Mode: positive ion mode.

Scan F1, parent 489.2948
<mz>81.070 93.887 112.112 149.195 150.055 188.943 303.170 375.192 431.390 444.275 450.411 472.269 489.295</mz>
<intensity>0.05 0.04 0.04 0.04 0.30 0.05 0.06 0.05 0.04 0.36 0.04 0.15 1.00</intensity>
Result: Ion formula C27H41N2O6+; adduct and structure open. Confidence 0.94. Observed at 257 s.
Peaks:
81.070 C6H9+
112.112 C7H14N+
150.055 C8H8NO2+
303.170 C17H23N2O3+
375.192 C20H27N2O5+
444.275 C26H38NO5+ loss of CH3NO
472.269 C27H38NO6+ loss of NH3
489.295 C27H41N2O6+ precursor

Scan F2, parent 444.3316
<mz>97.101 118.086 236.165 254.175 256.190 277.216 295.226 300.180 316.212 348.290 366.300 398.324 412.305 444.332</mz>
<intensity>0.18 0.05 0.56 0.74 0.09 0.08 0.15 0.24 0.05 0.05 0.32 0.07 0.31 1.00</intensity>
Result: Ion C24H46NO6+, likely [M+H]+ of C24H45NO6; structure open. Confidence 0.74. Observed at 258 s.
Peaks:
97.101 C7H13+
118.086 C5H12NO2+
236.165 C14H22NO2+
254.175 C14H24NO3+
256.190 C14H26NO3+
295.226 C18H31O3+
300.180 C15H26NO5+
316.212 C16H30NO5+
348.290 C22H38NO2+ loss of C2H8O4
366.300 C22H40NO3+ loss of C2H6O3
398.324 C23H44NO4+ loss of CH2O2
412.305 C23H42NO5+ loss of CH4O
444.332 C24H46NO6+ precursor

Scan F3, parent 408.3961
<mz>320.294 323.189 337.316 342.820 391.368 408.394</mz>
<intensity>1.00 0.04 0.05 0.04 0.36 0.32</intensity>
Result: Ion C25H50N3O+, likely [M+H]+ of C25H49N3O; structure open. Confidence 0.99. Observed at 262 s.
Peaks:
320.294 C21H38NO+ loss of C4H12N2
391.368 C25H47N2O+ loss of NH3
408.394 C25H50N3O+ precursor

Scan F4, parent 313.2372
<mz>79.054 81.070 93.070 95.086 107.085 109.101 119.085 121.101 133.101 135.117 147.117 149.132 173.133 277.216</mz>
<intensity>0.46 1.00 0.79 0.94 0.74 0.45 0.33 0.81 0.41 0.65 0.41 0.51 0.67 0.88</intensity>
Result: Level 3: related to the [M+H]+ ion of PGE1 alcohol, CCCCCC(O)C=CC1C(O)CC(=O)C1CCCCCCCO, with -C2H4 (-28.0313 Da). Ion C18H33O4+, neutral C18H32O4. The scaffold is a hypothesis. Observed at 274 s.
Peaks:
79.054 C6H7+
81.070 C6H9+
93.070 C7H9+
95.086 C7H11+
107.085 C8H11+
109.101 C8H13+
119.085 C9H11+
121.101 C9H13+
133.101 C10H13+
135.117 C10H15+
147.117 C11H15+
149.132 C11H17+
277.216 C18H29O2+ loss of 2 H2O

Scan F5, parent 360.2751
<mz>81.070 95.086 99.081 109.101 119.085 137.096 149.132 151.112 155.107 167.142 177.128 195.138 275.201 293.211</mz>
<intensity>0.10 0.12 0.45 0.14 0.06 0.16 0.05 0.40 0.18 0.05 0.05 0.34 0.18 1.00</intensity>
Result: Ion C19H38NO5+, likely [M+NH4]+ of C19H34O5; structure open. Confidence 0.98. Observed at 282 s.
Peaks:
81.070 C6H9+
95.086 C7H11+
99.081 C6H11O+
109.101 C8H13+
119.085 C9H11+
137.096 C9H13O+
149.132 C11H17+
151.112 C10H15O+
155.107 C9H15O2+
167.142 C11H19O+
177.128 C12H17O+
195.138 C12H19O2+
275.201 C18H27O2+ loss of CH11NO3
293.211 C18H29O3+ loss of CH9NO2

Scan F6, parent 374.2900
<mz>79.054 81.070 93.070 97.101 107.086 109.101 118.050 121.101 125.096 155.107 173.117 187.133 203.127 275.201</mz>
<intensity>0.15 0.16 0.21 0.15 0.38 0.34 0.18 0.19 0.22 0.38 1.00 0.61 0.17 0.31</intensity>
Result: Ion C20H40NO5+, likely [M+NH4]+ of C20H36O5; structure open. Confidence 0.94. Observed at 288 s.
Peaks:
79.054 C6H7+
81.070 C6H9+
93.070 C7H9+
97.101 C7H13+
107.086 C8H11+
109.101 C8H13+
121.101 C9H13+
125.096 C8H13O+
155.107 C9H15O2+
173.117 C9H17O3+
187.133 C10H19O3+
203.127 C10H19O4+
275.201 C18H27O2+ loss of C2H13NO3

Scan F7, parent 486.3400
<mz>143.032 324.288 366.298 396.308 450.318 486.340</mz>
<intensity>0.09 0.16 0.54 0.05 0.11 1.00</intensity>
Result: Ion C24H49NNaO7+, likely [M+Na]+ of C24H49NO7; structure open. Confidence 0.96. Observed at 295 s.
Peaks:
143.032 C4H8NaO4+
324.288 C18H39NNaO2+
366.298 C20H41NNaO3+
396.308 C21H43NNaO4+ loss of C3H6O3
486.340 C24H49NNaO7+ precursor

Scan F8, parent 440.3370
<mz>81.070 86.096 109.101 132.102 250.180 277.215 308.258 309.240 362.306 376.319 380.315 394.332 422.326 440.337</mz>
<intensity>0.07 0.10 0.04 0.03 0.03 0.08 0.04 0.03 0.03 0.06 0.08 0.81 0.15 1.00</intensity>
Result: Ion formula C25H46NO5+; adduct and structure open. Confidence 1.00. Observed at 296 s.
Peaks:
81.070 C6H9+
86.096 C5H12N+
109.101 C8H13+
277.215 C18H29O2+
308.258 C19H34NO2+
362.306 C23H40NO2+ loss of C2H6O3
376.319 C24H42NO2+ loss of CH2O2 + H2O
380.315 C23H42NO3+ loss of C2H4O2
394.332 C24H44NO3+ loss of CH2O2
422.326 C25H44NO4+ loss of H2O
440.337 C25H46NO5+ precursor

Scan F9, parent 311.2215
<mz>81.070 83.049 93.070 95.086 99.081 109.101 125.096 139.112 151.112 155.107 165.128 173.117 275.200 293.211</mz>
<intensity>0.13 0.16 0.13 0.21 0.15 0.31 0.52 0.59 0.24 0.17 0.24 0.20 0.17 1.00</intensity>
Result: Ion formula C18H31O4+; adduct and structure open. Confidence 1.00. Observed at 302 s.
Peaks:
81.070 C6H9+
83.049 C5H7O+
93.070 C7H9+
95.086 C7H11+
99.081 C6H11O+
109.101 C8H13+
125.096 C8H13O+
139.112 C9H15O+
151.112 C10H15O+
155.107 C9H15O2+
165.128 C11H17O+
173.117 C9H17O3+
275.200 C18H27O2+ loss of 2 H2O
293.211 C18H29O3+ loss of H2O

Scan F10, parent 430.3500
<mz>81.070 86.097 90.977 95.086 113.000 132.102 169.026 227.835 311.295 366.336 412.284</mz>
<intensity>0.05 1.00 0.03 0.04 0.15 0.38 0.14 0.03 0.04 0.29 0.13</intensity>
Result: Ion C24H48NO5+, likely [M+H]+ of C24H47NO5; structure open. Confidence 0.98. Observed at 306 s.
Possible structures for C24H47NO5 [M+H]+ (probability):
CCCCCCCCC(O)C(O)CCCCCCCC(=O)NC(CC(C)C)C(=O)O (in silico), p=0.13
CCCCCCCCC(O)C(O)CCCCCCCC(=O)NC(C(=O)O)C(C)CC (in silico), p=0.05
not listed, p=0.82
Peaks:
81.070 C6H9+
86.097 C5H12N+
95.086 C7H11+
132.102 C6H14NO2+
311.295 C20H39O2+
366.336 C23H44NO2+ loss of CH2O2 + H2O

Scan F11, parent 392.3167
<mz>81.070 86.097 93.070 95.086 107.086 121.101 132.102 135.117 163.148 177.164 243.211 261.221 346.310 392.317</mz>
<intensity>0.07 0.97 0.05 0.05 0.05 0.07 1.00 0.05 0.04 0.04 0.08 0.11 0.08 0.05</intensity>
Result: Ion C24H42NO3+, likely [M+H]+ of C24H41NO3; structure open. Confidence 0.99. Observed at 314 s.
Peaks:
81.070 C6H9+
86.097 C5H12N+
93.070 C7H9+
95.086 C7H11+
107.086 C8H11+
121.101 C9H13+
132.102 C6H14NO2+
135.117 C10H15+
243.211 C18H27+
261.221 C18H29O+
346.310 C23H40NO+ loss of CH2O2
392.317 C24H42NO3+ precursor

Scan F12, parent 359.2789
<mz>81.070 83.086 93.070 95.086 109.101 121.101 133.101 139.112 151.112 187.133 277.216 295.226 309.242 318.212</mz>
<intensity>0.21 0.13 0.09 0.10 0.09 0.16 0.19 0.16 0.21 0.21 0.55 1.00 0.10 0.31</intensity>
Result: Ion C20H39O5+, likely [M+H]+ of C20H38O5; structure open. Confidence 0.94. Observed at 315 s.
Peaks:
81.070 C6H9+
83.086 C6H11+
93.070 C7H9+
95.086 C7H11+
109.101 C8H13+
121.101 C9H13+
133.101 C10H13+
139.112 C9H15O+
151.112 C10H15O+
187.133 C10H19O3+
277.216 C18H29O2+ loss of C2H10O3
295.226 C18H31O3+ loss of C2H8O2
309.242 C19H33O3+ loss of CH6O2

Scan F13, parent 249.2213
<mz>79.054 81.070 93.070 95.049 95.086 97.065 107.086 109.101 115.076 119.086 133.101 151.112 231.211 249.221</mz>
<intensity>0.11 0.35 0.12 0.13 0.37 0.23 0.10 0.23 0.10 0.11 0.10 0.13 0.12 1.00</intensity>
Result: Ion formula C17H29O+; adduct and structure open. Confidence 1.00. Observed at 319 s.
Peaks:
79.054 C6H7+
81.070 C6H9+
93.070 C7H9+
95.049 C6H7O+
95.086 C7H11+
97.065 C6H9O+
107.086 C8H11+
109.101 C8H13+
119.086 C9H11+
133.101 C10H13+
151.112 C10H15O+ loss of C7H14
231.211 C17H27+ loss of H2O
249.221 C17H29O+ precursor

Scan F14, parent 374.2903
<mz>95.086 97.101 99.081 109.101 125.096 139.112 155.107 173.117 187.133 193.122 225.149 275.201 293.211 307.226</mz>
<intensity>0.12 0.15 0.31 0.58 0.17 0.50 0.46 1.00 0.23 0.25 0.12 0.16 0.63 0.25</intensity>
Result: Ion C20H40NO5+, likely [M+NH4]+ of C20H36O5; structure open. Confidence 0.98. Observed at 321 s.
Peaks:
95.086 C7H11+
97.101 C7H13+
99.081 C6H11O+
109.101 C8H13+
125.096 C8H13O+
139.112 C9H15O+
155.107 C9H15O2+
173.117 C9H17O3+
187.133 C10H19O3+
193.122 C12H17O2+
275.201 C18H27O2+ loss of C2H13NO3
293.211 C18H29O3+ loss of C2H11NO2
307.226 C19H31O3+ loss of CH9NO2

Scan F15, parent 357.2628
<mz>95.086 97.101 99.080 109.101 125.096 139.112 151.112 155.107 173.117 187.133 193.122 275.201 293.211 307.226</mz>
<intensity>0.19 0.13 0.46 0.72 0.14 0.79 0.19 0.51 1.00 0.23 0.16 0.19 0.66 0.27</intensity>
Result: Ion formula C20H37O5+; adduct and structure open. This ion alone may not settle the call. Confidence 0.92. Observed at 321 s.
Peaks:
95.086 C7H11+
97.101 C7H13+
99.080 C6H11O+
109.101 C8H13+
125.096 C8H13O+
139.112 C9H15O+
151.112 C10H15O+
155.107 C9H15O2+
173.117 C9H17O3+
187.133 C10H19O3+
193.122 C12H17O2+
275.201 C18H27O2+ loss of C2H10O3
293.211 C18H29O3+ loss of C2H8O2
307.226 C19H31O3+ loss of CH6O2

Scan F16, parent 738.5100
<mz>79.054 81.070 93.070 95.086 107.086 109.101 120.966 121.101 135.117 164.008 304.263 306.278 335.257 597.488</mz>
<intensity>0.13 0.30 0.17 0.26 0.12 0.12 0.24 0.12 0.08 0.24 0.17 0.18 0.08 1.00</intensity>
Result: Lipid PE 36:5 (C41H72NO8P, [M+H]+); chains and positions are not fixed. Confidence 0.97. Observed at 322 s.
Peaks:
79.054 C6H7+
81.070 C6H9+
93.070 C7H9+
95.086 C7H11+
107.086 C8H11+
109.101 C8H13+
121.101 C9H13+
135.117 C10H15+
304.263 C20H34NO+
306.278 C20H36NO+
335.257 C21H35O3+
597.488 C39H65O4+

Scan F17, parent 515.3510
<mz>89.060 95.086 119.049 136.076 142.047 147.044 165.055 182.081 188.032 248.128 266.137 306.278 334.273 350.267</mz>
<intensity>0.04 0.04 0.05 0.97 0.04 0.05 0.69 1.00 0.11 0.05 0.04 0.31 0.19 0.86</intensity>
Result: Ion C30H47N2O5+, likely [M+H]+ of C30H46N2O5; structure open. Confidence 0.94. Observed at 323 s.
Possible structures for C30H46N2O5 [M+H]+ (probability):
CCCCCC=CCC=CCCCCCCCC(=O)NC(C)C(=O)NC(Cc1ccc(O)cc1)C(=O)O (in silico), p=0.12
CCCCCC=CCC=CCCCCCCCC(=O)NC(Cc1ccc(O)cc1)C(=O)NC(C)C(=O)O (in silico), p=0.03
not listed, p=0.85
Peaks:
119.049 C8H7O+
136.076 C8H10NO+
147.044 C9H7O2+
165.055 C9H9O3+
182.081 C9H12NO3+
248.128 C14H18NO3+
266.137 C14H20NO4+
306.278 C20H36NO+
334.273 C21H36NO2+

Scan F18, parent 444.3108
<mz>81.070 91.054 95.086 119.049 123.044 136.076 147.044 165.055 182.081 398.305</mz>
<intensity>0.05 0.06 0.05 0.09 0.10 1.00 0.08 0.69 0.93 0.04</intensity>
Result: C27H41NO4, seen as [M+H]+: FA 18:2 amide of tyrosine. Observed at 325 s.
Peaks:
81.070 C6H9+
91.054 C7H7+
95.086 C7H11+
119.049 C8H7O+
123.044 C7H7O2+
136.076 C8H10NO+
147.044 C9H7O2+
165.055 C9H9O3+
182.081 C9H12NO3+

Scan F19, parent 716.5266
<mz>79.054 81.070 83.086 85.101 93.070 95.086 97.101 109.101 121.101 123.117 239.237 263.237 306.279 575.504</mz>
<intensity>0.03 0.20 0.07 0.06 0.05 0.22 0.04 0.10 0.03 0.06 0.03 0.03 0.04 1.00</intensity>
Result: Ion formula C39H75NO8P+; adduct and structure open. Confidence 1.00. Observed at 330 s.
Peaks:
81.070 C6H9+
83.086 C6H11+
85.101 C6H13+
93.070 C7H9+
95.086 C7H11+
97.101 C7H13+
109.101 C8H13+
123.117 C9H15+
575.504 C37H67O4+

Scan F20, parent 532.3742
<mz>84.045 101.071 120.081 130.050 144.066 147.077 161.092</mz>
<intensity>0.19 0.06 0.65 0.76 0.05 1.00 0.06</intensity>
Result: Ion formula C30H50N3O5+; adduct and structure open. Confidence 0.99. Observed at 330 s.
Peaks:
84.045 C4H6NO+
101.071 C4H9N2O+
120.081 C8H10N+
130.050 C5H8NO3+
144.066 C6H10NO3+
147.077 C5H11N2O3+
161.092 C6H13N2O3+

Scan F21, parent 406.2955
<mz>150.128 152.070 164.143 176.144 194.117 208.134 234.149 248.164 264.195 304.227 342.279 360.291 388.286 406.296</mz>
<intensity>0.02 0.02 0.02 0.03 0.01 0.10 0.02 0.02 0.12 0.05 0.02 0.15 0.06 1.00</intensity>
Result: Ion C24H40NO4+, likely [M+H]+ of C24H39NO4; structure open. Confidence 0.73. Observed at 333 s.
Peaks:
150.128 C10H16N+
152.070 C8H10NO2+
164.143 C11H18N+
176.144 C12H18N+
194.117 C11H16NO2+
208.134 C12H18NO2+
234.149 C14H20NO2+
248.164 C15H22NO2+
264.195 C16H26NO2+
304.227 C19H30NO2+
342.279 C23H36NO+ loss of CH2O2 + H2O
360.291 C23H38NO2+ loss of CH2O2
388.286 C24H38NO3+ loss of H2O
406.296 C24H40NO4+ precursor

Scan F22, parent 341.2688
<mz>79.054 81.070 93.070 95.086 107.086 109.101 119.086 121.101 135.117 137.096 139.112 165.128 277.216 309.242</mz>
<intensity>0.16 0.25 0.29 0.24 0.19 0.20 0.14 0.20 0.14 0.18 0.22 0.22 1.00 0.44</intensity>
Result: Ion C20H37O4+, likely [M+H]+ of C20H36O4; structure open. Confidence 0.98. Observed at 335 s.
Peaks:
79.054 C6H7+
81.070 C6H9+
93.070 C7H9+
95.086 C7H11+
107.086 C8H11+
109.101 C8H13+
119.086 C9H11+
121.101 C9H13+
135.117 C10H15+
137.096 C9H13O+
139.112 C9H15O+
165.128 C11H17O+
277.216 C18H29O2+ loss of C2H8O2
309.242 C19H33O3+ loss of CH4O

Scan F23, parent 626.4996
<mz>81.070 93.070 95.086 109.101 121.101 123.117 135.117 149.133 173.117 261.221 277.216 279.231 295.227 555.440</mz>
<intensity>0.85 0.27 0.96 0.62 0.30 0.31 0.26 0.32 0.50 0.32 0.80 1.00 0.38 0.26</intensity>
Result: Ion C36H68NO7+, likely [M+NH4]+ of C36H64O7; structure open. Likely class: Fatty Acyls. Confidence 0.93. Observed at 335 s.
Peaks:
81.070 C6H9+
93.070 C7H9+
95.086 C7H11+
109.101 C8H13+
121.101 C9H13+
123.117 C9H15+
135.117 C10H15+
149.133 C11H17+
173.117 C9H17O3+
261.221 C18H29O+
277.216 C18H29O2+
279.231 C18H31O2+
295.227 C18H31O3+
555.440 C36H59O4+ loss of H9NO3

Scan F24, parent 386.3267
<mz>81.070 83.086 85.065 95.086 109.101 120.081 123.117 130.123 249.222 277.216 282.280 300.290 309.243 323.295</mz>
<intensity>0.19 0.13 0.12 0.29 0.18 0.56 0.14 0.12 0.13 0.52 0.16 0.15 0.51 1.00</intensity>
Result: Ion formula C22H44NO4+; adduct and structure open. Confidence 0.98. Observed at 335 s.
Peaks:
81.070 C6H9+
83.086 C6H11+
85.065 C5H9O+
95.086 C7H11+
109.101 C8H13+
123.117 C9H15+
282.280 C18H36NO+
300.290 C18H38NO2+ loss of C4H6O2
309.243 C19H33O3+ loss of C3H11NO
323.295 C21H39O2+ loss of CH5NO2

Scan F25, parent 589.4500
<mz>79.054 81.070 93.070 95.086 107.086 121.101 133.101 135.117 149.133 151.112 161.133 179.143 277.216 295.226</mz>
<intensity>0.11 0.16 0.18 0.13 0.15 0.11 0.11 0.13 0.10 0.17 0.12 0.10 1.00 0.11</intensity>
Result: Ion formula C36H61O6+; adduct and structure open. Confidence 0.99. Observed at 337 s.
Peaks:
79.054 C6H7+
81.070 C6H9+
93.070 C7H9+
95.086 C7H11+
107.086 C8H11+
121.101 C9H13+
133.101 C10H13+
135.117 C10H15+
149.133 C11H17+
151.112 C10H15O+
161.133 C12H17+
179.143 C12H19O+
277.216 C18H29O2+
295.226 C18H31O3+

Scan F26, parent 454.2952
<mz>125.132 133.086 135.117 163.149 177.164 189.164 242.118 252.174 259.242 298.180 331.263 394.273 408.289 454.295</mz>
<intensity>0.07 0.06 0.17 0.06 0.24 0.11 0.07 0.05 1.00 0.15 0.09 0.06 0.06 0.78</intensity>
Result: Ion formula C28H40NO4+; adduct and structure open. Confidence 0.98. Observed at 342 s.
Peaks:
125.132 C9H17+
135.117 C10H15+
163.149 C12H19+
177.164 C13H21+
189.164 C14H21+
242.118 C15H16NO2+
252.174 C18H22N+
259.242 C19H31+
298.180 C19H24NO2+
331.263 C22H35O2+
394.273 C26H36NO2+ loss of C2H4O2
408.289 C27H38NO2+ loss of CH2O2
454.295 C28H40NO4+ precursor

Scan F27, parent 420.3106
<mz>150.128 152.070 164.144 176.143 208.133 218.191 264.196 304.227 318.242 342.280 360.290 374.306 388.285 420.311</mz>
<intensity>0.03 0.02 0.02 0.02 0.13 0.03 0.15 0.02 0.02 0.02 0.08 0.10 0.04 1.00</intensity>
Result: Ion C25H42NO4+, likely [M+H]+ of C25H41NO4; structure open. Confidence 0.74. Observed at 344 s.
Peaks:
150.128 C10H16N+
152.070 C8H10NO2+
164.144 C11H18N+
176.143 C12H18N+
208.133 C12H18NO2+
218.191 C15H24N+
264.196 C16H26NO2+
304.227 C19H30NO2+
318.242 C20H32NO2+
342.280 C23H36NO+ loss of C2H6O3
360.290 C23H38NO2+ loss of C2H4O2
374.306 C24H40NO2+ loss of CH2O2
388.285 C24H38NO3+ loss of CH4O
420.311 C25H42NO4+ precursor

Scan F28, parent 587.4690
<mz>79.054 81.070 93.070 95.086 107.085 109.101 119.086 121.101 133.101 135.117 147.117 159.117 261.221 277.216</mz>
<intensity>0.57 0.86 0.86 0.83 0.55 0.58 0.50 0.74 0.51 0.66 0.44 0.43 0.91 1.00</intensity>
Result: C37H63O5+ fits the precursor and fragments; [M+H]+ of C37H62O5. Structure not assigned. Observed at 345 s.
Peaks:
79.054 C6H7+
81.070 C6H9+
93.070 C7H9+
95.086 C7H11+
107.085 C8H11+
109.101 C8H13+
119.086 C9H11+
121.101 C9H13+
133.101 C10H13+
135.117 C10H15+
147.117 C11H15+
159.117 C12H15+
261.221 C18H29O+
277.216 C18H29O2+

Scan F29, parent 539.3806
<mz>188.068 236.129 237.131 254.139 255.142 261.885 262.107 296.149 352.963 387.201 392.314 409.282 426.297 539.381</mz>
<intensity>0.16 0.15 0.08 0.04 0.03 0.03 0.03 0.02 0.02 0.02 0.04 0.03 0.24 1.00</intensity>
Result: Ion C31H52N2NaO4+, likely [M+Na]+ of C31H52N2O4; structure open. Confidence 0.96. Observed at 347 s.
Peaks:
188.068 C9H11NNaO2+
236.129 C13H18NO3+
254.139 C13H20NO4+
262.107 C14H16NO4+
409.282 C24H38N2NaO2+
426.297 C25H41NNaO3+
539.381 C31H52N2NaO4+ precursor

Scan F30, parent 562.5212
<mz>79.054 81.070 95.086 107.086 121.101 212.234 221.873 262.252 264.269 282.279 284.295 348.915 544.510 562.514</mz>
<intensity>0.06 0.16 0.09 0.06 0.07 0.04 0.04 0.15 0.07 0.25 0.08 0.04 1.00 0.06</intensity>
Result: Formula only (level 4): ion C36H68NO3+; adduct uncertain. Observed at 407 s.
Peaks:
79.054 C6H7+
81.070 C6H9+
95.086 C7H11+
107.086 C8H11+
121.101 C9H13+
262.252 C18H32N+
264.269 C18H34N+
282.279 C18H36NO+
284.295 C18H38NO+
544.510 C36H66NO2+ loss of H2O
562.514 C36H68NO3+ precursor

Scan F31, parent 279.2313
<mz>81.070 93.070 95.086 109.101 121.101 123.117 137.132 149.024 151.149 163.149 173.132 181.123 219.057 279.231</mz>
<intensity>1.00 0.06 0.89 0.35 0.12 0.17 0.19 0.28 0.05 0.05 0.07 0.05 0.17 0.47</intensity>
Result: Ion formula C18H31O2+; adduct and structure open. Confidence 1.00. Observed at 411 s.
Peaks:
81.070 C6H9+
93.070 C7H9+
95.086 C7H11+
109.101 C8H13+
121.101 C9H13+
123.117 C9H15+
137.132 C10H17+
151.149 C11H19+
163.149 C12H19+
181.123 C11H17O2+ loss of C7H14
279.231 C18H31O2+ precursor

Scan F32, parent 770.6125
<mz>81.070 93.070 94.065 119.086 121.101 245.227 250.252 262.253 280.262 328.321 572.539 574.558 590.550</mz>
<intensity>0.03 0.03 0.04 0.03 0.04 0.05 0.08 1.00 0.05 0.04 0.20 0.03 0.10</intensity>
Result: Ion C44H84NO9+, likely [M+H]+ of C44H83NO9; structure open. Confidence 0.96. Observed at 451 s.
Peaks:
94.065 C6H8N+
121.101 C9H13+
245.227 C18H29+
250.252 C17H32N+
262.253 C18H32N+
280.262 C18H34NO+
328.321 C20H42NO2+
572.539 C38H70NO2+
590.550 C38H72NO3+

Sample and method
Sample origin: Zea mays
MS platform: Q-Exactive
Preparation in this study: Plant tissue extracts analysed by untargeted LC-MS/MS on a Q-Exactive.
Run details: material: seed; treatment: uninoculated control; time: time point T3
Study: Corn Time Laps II
Tags: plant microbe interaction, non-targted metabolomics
